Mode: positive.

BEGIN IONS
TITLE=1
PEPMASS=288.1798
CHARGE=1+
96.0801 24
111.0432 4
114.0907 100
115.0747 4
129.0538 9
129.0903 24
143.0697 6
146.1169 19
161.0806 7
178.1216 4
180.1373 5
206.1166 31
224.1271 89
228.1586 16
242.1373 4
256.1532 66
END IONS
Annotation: Likely formula C14H25NO5 ([M+H]+, ion C14H26NO5+). Likely class: Fatty Acyls. Confidence 1.00. Observed at 45 s.
Chance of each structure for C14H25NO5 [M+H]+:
COC(=O)CCCCCNC(=O)CCCCCC(=O)O (in silico) 0.10
COC(=O)CCCCCNC(=O)CCCCC(=O)OC (in silico) 0.05
none of these 0.85
Peaks:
256.1532 C13H22NO4+
242.1373 C12H20NO4+
228.1586 C12H22NO3+
224.1271 C12H18NO3+
206.1166 C12H16NO2+
180.1373 C11H18NO+
161.0806 C7H13O4+
146.1169 C7H16NO2+
143.0697 C7H11O3+
129.0903 C7H13O2+
129.0538 C6H9O3+
115.0747 C6H11O2+
114.0907 C6H12NO+
96.0801 C6H10N+

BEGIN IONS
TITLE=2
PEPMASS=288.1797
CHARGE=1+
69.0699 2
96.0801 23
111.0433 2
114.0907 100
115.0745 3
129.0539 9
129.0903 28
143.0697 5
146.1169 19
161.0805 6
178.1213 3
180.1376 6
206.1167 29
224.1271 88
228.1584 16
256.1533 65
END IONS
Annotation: Likely formula C14H25NO5 ([M+H]+, ion C14H26NO5+). Likely class: Fatty Acyls. Confidence 1.00. Observed at 46 s.
Chance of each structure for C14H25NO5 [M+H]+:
COC(=O)CCCCCNC(=O)CCCCCC(=O)O (in silico) 0.10
COC(=O)CCCCCNC(=O)CCCCC(=O)OC (in silico) 0.05
none of these 0.85
Peaks:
256.1533 C13H22NO4+
228.1584 C12H22NO3+
224.1271 C12H18NO3+
206.1167 C12H16NO2+
180.1376 C11H18NO+
161.0805 C7H13O4+
146.1169 C7H16NO2+
143.0697 C7H11O3+
129.0903 C7H13O2+
129.0539 C6H9O3+
114.0907 C6H12NO+
96.0801 C6H10N+

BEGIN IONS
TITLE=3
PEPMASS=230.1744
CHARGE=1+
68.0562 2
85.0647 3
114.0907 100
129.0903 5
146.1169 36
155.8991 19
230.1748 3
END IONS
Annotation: Likely formula C12H23NO3 ([M+H]+, ion C12H24NO3+). Likely class: Fatty Acyls. Confidence 0.94. Observed at 47 s.
Chance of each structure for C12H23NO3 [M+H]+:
methyl 6-(pentanoylamino)hexanoate, CCCCC(=O)NCCCCCC(=O)OC 0.19
6-(hexanoylamino)hexanoic acid, CCCCCC(=O)NCCCCCC(=O)O 0.10
methyl 6-(3-methylbutanoylamino)hexanoate, COC(=O)CCCCCNC(=O)CC(C)C 0.09
none of these 0.62
Peaks:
230.1748 precursor
146.1169 C7H16NO2+
129.0903 C7H13O2+
114.0907 C6H12NO+

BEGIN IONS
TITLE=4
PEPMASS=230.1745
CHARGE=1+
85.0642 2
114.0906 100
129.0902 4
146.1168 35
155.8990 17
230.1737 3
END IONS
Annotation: Likely formula C12H23NO3 ([M+H]+, ion C12H24NO3+). Likely class: Fatty Acyls. Confidence 0.95. Observed at 49 s.
Chance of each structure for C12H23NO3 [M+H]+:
methyl 6-(pentanoylamino)hexanoate, CCCCC(=O)NCCCCCC(=O)OC 0.19
6-(hexanoylamino)hexanoic acid, CCCCCC(=O)NCCCCCC(=O)O 0.10
methyl 6-(3-methylbutanoylamino)hexanoate, COC(=O)CCCCCNC(=O)CC(C)C 0.09
none of these 0.62
Peaks:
230.1737 precursor
146.1168 C7H16NO2+
114.0906 C6H12NO+

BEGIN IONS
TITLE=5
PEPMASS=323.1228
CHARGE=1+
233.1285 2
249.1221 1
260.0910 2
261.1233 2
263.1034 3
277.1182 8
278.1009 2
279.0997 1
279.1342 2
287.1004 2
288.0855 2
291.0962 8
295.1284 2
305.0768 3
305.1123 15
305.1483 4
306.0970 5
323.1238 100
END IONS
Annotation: The ion is C15H19N2O6+. Confidence 0.99. Observed at 63 s.
Peaks:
323.1238 precursor
306.0970 C15H16NO6+
305.1123 C15H17N2O5+
295.1284 C14H19N2O5+
291.0962 C14H15N2O5+
288.0855 C15H14NO5+
287.1004 C15H15N2O4+
278.1009 C14H16NO5+
277.1182 C14H17N2O4+
261.1233 C14H17N2O3+
260.0910 C14H14NO4+
249.1221 C13H17N2O3+

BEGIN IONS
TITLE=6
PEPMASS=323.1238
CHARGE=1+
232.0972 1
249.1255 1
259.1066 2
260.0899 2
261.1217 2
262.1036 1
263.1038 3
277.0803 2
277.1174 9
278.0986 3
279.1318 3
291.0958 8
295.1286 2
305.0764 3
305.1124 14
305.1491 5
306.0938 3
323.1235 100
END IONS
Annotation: The ion is C15H19N2O6+. Confidence 0.99. Observed at 65 s.
Peaks:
323.1235 precursor
305.1124 C15H17N2O5+
295.1286 C14H19N2O5+
291.0958 C14H15N2O5+
279.1318 C14H19N2O4+
277.1174 C14H17N2O4+
277.0803 C13H13N2O5+
261.1217 C14H17N2O3+
260.0899 C14H14NO4+
259.1066 C14H15N2O3+

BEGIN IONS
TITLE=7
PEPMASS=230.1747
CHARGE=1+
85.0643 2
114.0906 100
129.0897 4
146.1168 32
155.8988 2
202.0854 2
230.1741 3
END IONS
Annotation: Likely formula C12H23NO3 ([M+H]+, ion C12H24NO3+). Likely class: Fatty Acyls. Confidence 0.95. Observed at 70 s.
Chance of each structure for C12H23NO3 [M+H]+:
methyl 6-(pentanoylamino)hexanoate, CCCCC(=O)NCCCCCC(=O)OC 0.20
6-(hexanoylamino)hexanoic acid, CCCCCC(=O)NCCCCCC(=O)O 0.10
methyl 6-(3-methylbutanoylamino)hexanoate, COC(=O)CCCCCNC(=O)CC(C)C 0.09
none of these 0.61
Peaks:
230.1741 precursor
146.1168 C7H16NO2+
114.0906 C6H12NO+

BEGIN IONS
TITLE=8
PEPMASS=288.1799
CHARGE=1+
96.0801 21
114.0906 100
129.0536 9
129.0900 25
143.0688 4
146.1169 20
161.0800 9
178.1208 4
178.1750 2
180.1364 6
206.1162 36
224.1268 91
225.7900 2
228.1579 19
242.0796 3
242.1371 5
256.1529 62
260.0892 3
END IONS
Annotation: Likely formula C14H25NO5 ([M+H]+, ion C14H26NO5+). Likely class: Fatty Acyls. Confidence 0.99. Observed at 72 s.
Chance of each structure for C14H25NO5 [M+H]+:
COC(=O)CCCCCNC(=O)CCCCCC(=O)O (in silico) 0.10
COC(=O)CCCCCNC(=O)CCCCC(=O)OC (in silico) 0.05
none of these 0.85
Peaks:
256.1529 C13H22NO4+
242.1371 C12H20NO4+
228.1579 C12H22NO3+
224.1268 C12H18NO3+
206.1162 C12H16NO2+
161.0800 C7H13O4+
146.1169 C7H16NO2+
143.0688 C7H11O3+
129.0900 C7H13O2+
129.0536 C6H9O3+
114.0906 C6H12NO+
96.0801 C6H10N+

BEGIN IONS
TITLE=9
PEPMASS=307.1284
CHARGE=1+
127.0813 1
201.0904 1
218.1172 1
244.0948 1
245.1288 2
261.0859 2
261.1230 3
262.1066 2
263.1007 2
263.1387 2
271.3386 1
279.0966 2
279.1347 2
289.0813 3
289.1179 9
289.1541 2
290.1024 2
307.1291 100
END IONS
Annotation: The ion is C15H19N2O5+. Confidence 0.99. Observed at 73 s.
Peaks:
307.1291 precursor
289.1179 C15H17N2O4+
279.0966 C13H15N2O5+
263.1387 C14H19N2O3+
263.1007 C13H15N2O4+
262.1066 C14H16NO4+
261.1230 C14H17N2O3+
261.0859 C13H13N2O4+
244.0948 C14H14NO3+
218.1172 C13H16NO2+
201.0904 C13H13O2+

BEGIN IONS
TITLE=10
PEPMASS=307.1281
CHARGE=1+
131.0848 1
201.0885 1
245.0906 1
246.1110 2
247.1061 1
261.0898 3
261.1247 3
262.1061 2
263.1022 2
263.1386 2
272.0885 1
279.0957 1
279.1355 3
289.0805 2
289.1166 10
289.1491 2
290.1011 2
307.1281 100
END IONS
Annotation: The ion is C15H19N2O5+. Confidence 0.99. Observed at 87 s.
Peaks:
307.1281 precursor
290.1011 C15H16NO5+
289.1166 C15H17N2O4+
279.0957 C13H15N2O5+
263.1386 C14H19N2O3+
263.1022 C13H15N2O4+
262.1061 C14H16NO4+
247.1061 C13H15N2O3+
246.1110 C14H16NO3+
245.0906 C13H13N2O3+
131.0848 C10H11+

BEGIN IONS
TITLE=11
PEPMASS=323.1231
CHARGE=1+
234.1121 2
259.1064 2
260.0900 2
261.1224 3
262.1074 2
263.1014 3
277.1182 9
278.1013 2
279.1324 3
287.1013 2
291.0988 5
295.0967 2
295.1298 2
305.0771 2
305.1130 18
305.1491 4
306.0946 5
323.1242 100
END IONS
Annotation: The ion is C15H19N2O6+. Confidence 0.99. Observed at 90 s.
Peaks:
323.1242 precursor
306.0946 C15H16NO6+
305.1130 C15H17N2O5+
287.1013 C15H15N2O4+
279.1324 C14H19N2O4+
278.1013 C14H16NO5+
277.1182 C14H17N2O4+
263.1014 C13H15N2O4+
262.1074 C14H16NO4+
261.1224 C14H17N2O3+
260.0900 C14H14NO4+
259.1064 C14H15N2O3+
234.1121 C13H16NO3+

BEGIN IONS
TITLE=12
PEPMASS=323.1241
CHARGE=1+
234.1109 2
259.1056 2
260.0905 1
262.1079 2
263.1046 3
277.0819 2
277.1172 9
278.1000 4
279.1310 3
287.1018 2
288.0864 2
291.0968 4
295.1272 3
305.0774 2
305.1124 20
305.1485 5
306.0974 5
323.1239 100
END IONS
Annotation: The ion is C15H19N2O6+. Confidence 0.99. Observed at 92 s.
Peaks:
323.1239 precursor
305.1124 C15H17N2O5+
295.1272 C14H19N2O5+
291.0968 C14H15N2O5+
288.0864 C15H14NO5+
287.1018 C15H15N2O4+
278.1000 C14H16NO5+
277.1172 C14H17N2O4+
277.0819 C13H13N2O5+
260.0905 C14H14NO4+
259.1056 C14H15N2O3+
234.1109 C13H16NO3+

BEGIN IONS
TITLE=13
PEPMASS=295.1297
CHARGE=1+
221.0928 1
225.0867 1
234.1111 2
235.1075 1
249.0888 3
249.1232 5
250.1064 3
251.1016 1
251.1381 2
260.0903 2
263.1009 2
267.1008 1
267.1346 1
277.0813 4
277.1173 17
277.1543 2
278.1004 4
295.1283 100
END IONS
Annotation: The ion is C14H19N2O5+. Confidence 0.95. Observed at 107 s.
Peaks:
295.1283 precursor
278.1004 C14H16NO5+
277.1173 C14H17N2O4+
263.1009 C13H15N2O4+
260.0903 C14H14NO4+
251.1381 C13H19N2O3+
251.1016 C12H15N2O4+
250.1064 C13H16NO4+
249.1232 C13H17N2O3+
235.1075 C12H15N2O3+
234.1111 C13H16NO3+
225.0867 C10H13N2O4+

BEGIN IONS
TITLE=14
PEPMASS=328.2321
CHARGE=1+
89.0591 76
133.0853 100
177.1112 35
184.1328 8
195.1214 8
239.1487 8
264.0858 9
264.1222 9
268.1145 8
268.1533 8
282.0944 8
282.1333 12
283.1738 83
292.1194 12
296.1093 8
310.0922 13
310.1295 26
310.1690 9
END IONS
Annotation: Likely formula C14H30O7 ([M+NH4]+, ion C14H34NO7+). Likely class: Organooxygen compounds. Confidence 0.94. Observed at 158 s.
Peaks:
283.1738 C12H27O7+
239.1487 C10H23O6+
195.1214 C8H19O5+
177.1112 C8H17O4+
133.0853 C6H13O3+
89.0591 C4H9O2+

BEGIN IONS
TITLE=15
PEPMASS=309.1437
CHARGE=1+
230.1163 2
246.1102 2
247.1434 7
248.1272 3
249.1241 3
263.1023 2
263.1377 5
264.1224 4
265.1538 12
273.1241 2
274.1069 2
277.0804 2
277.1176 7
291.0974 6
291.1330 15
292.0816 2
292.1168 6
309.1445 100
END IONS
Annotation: The ion is C15H21N2O5+. Confidence 1.00. Observed at 167 s.
Peaks:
309.1445 precursor
292.1168 C15H18NO5+
291.1330 C15H19N2O4+
277.1176 C14H17N2O4+
274.1069 C15H16NO4+
265.1538 C14H21N2O3+
264.1224 C14H18NO4+
263.1377 C14H19N2O3+
263.1023 C13H15N2O4+
248.1272 C14H18NO3+
247.1434 C14H19N2O2+
230.1163 C14H16NO2+

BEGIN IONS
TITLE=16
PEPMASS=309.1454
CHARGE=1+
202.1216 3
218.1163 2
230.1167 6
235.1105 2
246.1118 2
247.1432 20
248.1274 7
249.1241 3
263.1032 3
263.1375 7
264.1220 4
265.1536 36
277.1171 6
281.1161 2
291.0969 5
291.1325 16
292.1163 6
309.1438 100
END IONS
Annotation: The ion is C15H21N2O5+. Confidence 1.00. Observed at 169 s.
Peaks:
309.1438 precursor
292.1163 C15H18NO5+
291.1325 C15H19N2O4+
277.1171 C14H17N2O4+
265.1536 C14H21N2O3+
264.1220 C14H18NO4+
263.1375 C14H19N2O3+
248.1274 C14H18NO3+
247.1432 C14H19N2O2+
246.1118 C14H16NO3+
230.1167 C14H16NO2+
218.1163 C13H16NO2+
202.1216 C13H16NO+

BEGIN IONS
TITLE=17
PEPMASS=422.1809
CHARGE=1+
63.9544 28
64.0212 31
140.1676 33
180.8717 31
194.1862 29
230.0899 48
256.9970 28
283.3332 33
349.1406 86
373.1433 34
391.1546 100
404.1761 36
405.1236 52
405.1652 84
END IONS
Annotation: Not annotated. Observed at 224 s.

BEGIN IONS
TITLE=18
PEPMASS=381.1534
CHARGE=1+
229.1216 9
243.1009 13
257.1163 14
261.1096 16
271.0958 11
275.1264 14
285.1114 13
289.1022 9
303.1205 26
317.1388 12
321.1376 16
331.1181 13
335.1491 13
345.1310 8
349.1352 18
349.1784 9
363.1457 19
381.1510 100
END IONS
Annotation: Likely formula C19H24O8 ([M+H]+, ion C19H25O8+). Confidence 0.92. Observed at 306 s.
Peaks:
381.1510 precursor
345.1310 C19H21O6+
303.1205 C17H19O5+
285.1114 C17H17O4+
275.1264 C16H19O4+
271.0958 C16H15O4+
257.1163 C16H17O3+
243.1009 C15H15O3+
229.1216 C15H17O2+

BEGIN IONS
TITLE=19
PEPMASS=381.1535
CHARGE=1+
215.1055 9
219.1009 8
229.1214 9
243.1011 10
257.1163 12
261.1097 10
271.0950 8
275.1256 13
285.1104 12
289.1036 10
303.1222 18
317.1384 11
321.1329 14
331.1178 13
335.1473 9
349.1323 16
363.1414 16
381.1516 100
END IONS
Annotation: Likely formula C19H24O8 ([M+H]+, ion C19H25O8+). Confidence 0.91. Observed at 317 s.
Peaks:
381.1516 precursor
363.1414 C19H23O7+
335.1473 C18H23O6+
321.1329 C17H21O6+
317.1384 C18H21O5+
303.1222 C17H19O5+
285.1104 C17H17O4+
275.1256 C16H19O4+
271.0950 C16H15O4+
257.1163 C16H17O3+
243.1011 C15H15O3+
229.1214 C15H17O2+
219.1009 C13H15O3+
215.1055 C14H15O2+

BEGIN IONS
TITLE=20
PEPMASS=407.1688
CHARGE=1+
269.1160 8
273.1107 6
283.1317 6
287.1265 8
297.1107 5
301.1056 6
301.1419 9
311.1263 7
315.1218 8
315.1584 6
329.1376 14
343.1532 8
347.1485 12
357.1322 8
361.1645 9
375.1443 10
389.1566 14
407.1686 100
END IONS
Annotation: Ion formula probably C21H27O8+. Confidence 0.88. Observed at 365 s.
Peaks:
407.1686 precursor
389.1566 C21H25O7+
361.1645 C20H25O6+
357.1322 C20H21O6+
347.1485 C19H23O6+
343.1532 C20H23O5+
329.1376 C19H21O5+
315.1584 C19H23O4+
315.1218 C18H19O5+
311.1263 C19H19O4+
301.1419 C18H21O4+
301.1056 C17H17O5+
297.1107 C18H17O4+
287.1265 C17H19O4+
283.1317 C18H19O3+
273.1107 C16H17O4+
269.1160 C17H17O3+

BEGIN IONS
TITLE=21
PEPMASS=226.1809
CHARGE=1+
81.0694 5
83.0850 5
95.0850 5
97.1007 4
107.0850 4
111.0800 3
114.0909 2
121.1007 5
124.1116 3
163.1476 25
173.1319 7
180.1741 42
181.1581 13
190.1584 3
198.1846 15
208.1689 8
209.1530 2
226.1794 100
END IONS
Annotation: The ion is C13H24NO2+. Confidence 1.00. Observed at 391 s.
Peaks:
226.1794 precursor
209.1530 C13H21O2+
208.1689 C13H22NO+
198.1846 C12H24NO+
190.1584 C13H20N+
181.1581 C12H21O+
180.1741 C12H22N+
173.1319 C13H17+
163.1476 C12H19+
124.1116 C8H14N+
121.1007 C9H13+
114.0909 C6H12NO+
111.0800 C7H11O+
107.0850 C8H11+
97.1007 C7H13+
95.0850 C7H11+
83.0850 C6H11+
81.0694 C6H9+

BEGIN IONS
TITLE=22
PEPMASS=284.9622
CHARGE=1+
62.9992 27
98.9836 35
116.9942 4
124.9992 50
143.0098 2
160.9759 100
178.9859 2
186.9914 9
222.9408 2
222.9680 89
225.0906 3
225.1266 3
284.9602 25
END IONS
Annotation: [M+H]+ of C6H12Cl3O4P: Tris(2-chloroethyl) phosphate, O=P(OCCCl)(OCCCl)OCCCl. Likely class: Organic phosphoric acids and derivatives. Confidence 0.98. Observed at 392 s.
Chance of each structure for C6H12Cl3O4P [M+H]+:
Tris(2-chloroethyl) phosphate, O=P(OCCCl)(OCCCl)OCCCl 0.98
none of these 0.02

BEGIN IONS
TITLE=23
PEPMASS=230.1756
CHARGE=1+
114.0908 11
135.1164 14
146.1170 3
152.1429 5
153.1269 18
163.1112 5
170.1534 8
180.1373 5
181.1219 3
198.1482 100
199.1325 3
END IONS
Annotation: Likely formula C12H23NO3 ([M+H]+, ion C12H24NO3+). Likely class: Fatty Acyls. Confidence 0.98. Observed at 396 s.
Peaks:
198.1482 C11H20NO2+
180.1373 C11H18NO+
170.1534 C10H20NO+
163.1112 C11H15O+
153.1269 C10H17O+
152.1429 C10H18N+
135.1164 C10H15+
114.0908 C6H12NO+

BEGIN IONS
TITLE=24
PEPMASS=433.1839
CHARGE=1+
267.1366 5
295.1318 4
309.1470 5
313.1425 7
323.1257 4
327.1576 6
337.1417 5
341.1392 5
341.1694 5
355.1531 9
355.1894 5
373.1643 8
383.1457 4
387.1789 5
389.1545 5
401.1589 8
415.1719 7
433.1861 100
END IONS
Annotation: Ion formula probably C23H29O8+. Confidence 0.77. Observed at 398 s.
Peaks:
433.1861 precursor
415.1719 C23H27O7+
401.1589 C22H25O7+
387.1789 C22H27O6+
383.1457 C22H23O6+
373.1643 C21H25O6+
355.1894 C22H27O4+
355.1531 C21H23O5+
337.1417 C21H21O4+
327.1576 C20H23O4+
323.1257 C20H19O4+
313.1425 C19H21O4+
309.1470 C20H21O3+
295.1318 C19H19O3+
267.1366 C18H19O2+

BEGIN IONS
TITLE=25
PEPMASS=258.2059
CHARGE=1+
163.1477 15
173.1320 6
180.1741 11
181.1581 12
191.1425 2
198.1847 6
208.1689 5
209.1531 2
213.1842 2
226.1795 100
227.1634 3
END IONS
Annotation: Likely formula C14H27NO3 ([M+H]+, ion C14H28NO3+). Likely class: Fatty Acyls. Confidence 0.98. Observed at 485 s.
Chance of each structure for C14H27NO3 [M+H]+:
COC(=O)CCCCCCCCCCCC(N)=O (in silico) 0.09
14-amino-14-oxotetradecanoic acid, NC(=O)CCCCCCCCCCCCC(=O)O (in silico) 0.03
none of these 0.88
Peaks:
226.1795 C13H24NO2+
208.1689 C13H22NO+
198.1847 C12H24NO+
181.1581 C12H21O+
180.1741 C12H22N+
173.1320 C13H17+
163.1477 C12H19+

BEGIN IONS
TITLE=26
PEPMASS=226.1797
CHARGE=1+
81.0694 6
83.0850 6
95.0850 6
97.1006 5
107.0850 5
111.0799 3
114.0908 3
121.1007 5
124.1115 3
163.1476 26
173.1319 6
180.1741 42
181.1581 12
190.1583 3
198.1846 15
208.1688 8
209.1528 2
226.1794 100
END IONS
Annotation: The ion is C13H24NO2+. Confidence 1.00. Observed at 486 s.
Peaks:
226.1794 precursor
209.1528 C13H21O2+
208.1688 C13H22NO+
198.1846 C12H24NO+
190.1583 C13H20N+
181.1581 C12H21O+
180.1741 C12H22N+
173.1319 C13H17+
163.1476 C12H19+
124.1115 C8H14N+
121.1007 C9H13+
114.0908 C6H12NO+
111.0799 C7H11O+
107.0850 C8H11+
97.1006 C7H13+
95.0850 C7H11+
83.0850 C6H11+
81.0694 C6H9+

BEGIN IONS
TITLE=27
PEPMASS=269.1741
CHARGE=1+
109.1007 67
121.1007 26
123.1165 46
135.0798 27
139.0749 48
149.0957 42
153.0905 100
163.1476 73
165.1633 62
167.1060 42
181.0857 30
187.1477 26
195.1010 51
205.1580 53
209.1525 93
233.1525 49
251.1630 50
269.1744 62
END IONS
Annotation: The ion is C15H25O4+. Confidence 1.00. Observed at 494 s.
Peaks:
269.1744 precursor
251.1630 C15H23O3+
233.1525 C15H21O2+
209.1525 C13H21O2+
205.1580 C14H21O+
195.1010 C11H15O3+
187.1477 C14H19+
181.0857 C10H13O3+
167.1060 C10H15O2+
165.1633 C12H21+
163.1476 C12H19+
153.0905 C9H13O2+
149.0957 C10H13O+
139.0749 C8H11O2+
135.0798 C9H11O+
123.1165 C9H15+
121.1007 C9H13+
109.1007 C8H13+

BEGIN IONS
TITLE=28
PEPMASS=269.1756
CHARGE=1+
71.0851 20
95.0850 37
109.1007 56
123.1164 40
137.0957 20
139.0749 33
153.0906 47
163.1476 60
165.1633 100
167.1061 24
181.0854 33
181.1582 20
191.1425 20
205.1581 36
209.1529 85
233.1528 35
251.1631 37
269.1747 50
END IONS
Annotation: The ion is C15H25O4+. Confidence 0.99. Observed at 496 s.
Peaks:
269.1747 precursor
251.1631 C15H23O3+
233.1528 C15H21O2+
209.1529 C13H21O2+
205.1581 C14H21O+
191.1425 C13H19O+
181.1582 C12H21O+
181.0854 C10H13O3+
167.1061 C10H15O2+
165.1633 C12H21+
163.1476 C12H19+
153.0906 C9H13O2+
139.0749 C8H11O2+
137.0957 C9H13O+
123.1164 C9H15+
109.1007 C8H13+
95.0850 C7H11+
71.0851 C5H11+

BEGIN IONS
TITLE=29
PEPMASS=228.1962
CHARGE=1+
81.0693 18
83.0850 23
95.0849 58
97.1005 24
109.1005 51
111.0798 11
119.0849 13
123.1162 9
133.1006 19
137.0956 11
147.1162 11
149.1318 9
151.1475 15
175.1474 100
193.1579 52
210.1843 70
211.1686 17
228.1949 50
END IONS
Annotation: The ion is C13H26NO2+. Likely class: Fatty Acyls. Confidence 1.00. Observed at 499 s.
Peaks:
228.1949 precursor
211.1686 C13H23O2+
210.1843 C13H24NO+
193.1579 C13H21O+
175.1474 C13H19+
151.1475 C11H19+
149.1318 C11H17+
147.1162 C11H15+
133.1006 C10H13+
123.1162 C9H15+
119.0849 C9H11+
111.0798 C7H11O+
109.1005 C8H13+
97.1005 C7H13+
95.0849 C7H11+
83.0850 C6H11+
81.0693 C6H9+

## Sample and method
Source given for the study: environmental samples
Mass spectrometer: Q Exactive
Study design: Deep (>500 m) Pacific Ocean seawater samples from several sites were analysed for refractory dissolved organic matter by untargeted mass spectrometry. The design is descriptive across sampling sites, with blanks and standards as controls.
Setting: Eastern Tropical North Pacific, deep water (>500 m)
Material: deep seawater dissolved organic matter
Dataset: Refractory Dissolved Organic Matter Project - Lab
